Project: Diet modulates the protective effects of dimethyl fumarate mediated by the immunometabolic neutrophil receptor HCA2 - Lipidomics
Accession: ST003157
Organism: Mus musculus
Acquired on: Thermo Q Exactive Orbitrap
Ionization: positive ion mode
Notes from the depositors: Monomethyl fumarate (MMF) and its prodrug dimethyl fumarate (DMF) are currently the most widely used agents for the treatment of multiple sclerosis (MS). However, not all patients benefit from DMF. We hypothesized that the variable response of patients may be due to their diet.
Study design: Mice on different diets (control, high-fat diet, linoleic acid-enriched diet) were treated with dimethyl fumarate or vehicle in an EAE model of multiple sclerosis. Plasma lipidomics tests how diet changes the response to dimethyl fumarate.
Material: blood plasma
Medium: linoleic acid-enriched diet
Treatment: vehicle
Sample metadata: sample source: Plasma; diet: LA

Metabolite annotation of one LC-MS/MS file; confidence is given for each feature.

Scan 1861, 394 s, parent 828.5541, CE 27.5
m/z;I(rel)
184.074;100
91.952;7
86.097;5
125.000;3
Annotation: [M+H]+ of PC 40:9, C48H78NO8P (rule-based lipid annotation).
Annotated peaks: 86.097 = C5H12N+ | 184.074 = C5H15NO4P+

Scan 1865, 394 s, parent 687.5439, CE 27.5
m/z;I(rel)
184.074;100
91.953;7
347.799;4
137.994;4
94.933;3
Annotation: sphingomyelin; SM 33:2;O2; C38H75N2O6P; [M+H]+. Only the total of carbons and double bonds is known.
Annotated peaks: 184.074 = C5H15NO4P+

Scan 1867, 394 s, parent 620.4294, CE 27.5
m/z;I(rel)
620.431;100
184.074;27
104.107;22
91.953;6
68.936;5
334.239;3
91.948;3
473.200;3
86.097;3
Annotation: Lipid: PC 24:1 (C32H62NO8P, [M+H]+).
Annotated peaks: 86.097 = C5H12N+ | 104.107 = C5H14NO+ | 184.074 = C5H15NO4P+ | 334.239 = C20H32NO3+ | 620.431 = C32H63NO8P+ (precursor)

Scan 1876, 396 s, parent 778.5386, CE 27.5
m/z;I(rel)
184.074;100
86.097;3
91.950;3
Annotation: [M+H]+ of PC 36:6, C44H76NO8P (rule-based lipid annotation).
Annotated peaks: 184.074 = C5H15NO4P+

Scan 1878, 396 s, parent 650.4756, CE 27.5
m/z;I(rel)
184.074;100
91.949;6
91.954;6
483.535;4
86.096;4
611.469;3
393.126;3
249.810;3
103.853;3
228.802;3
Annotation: Level 3: PC 26:0 | C34H68NO8P | [M+H]+. Sum composition; the individual chains are not resolved.
Annotated peaks: 184.074 = C5H15NO4P+
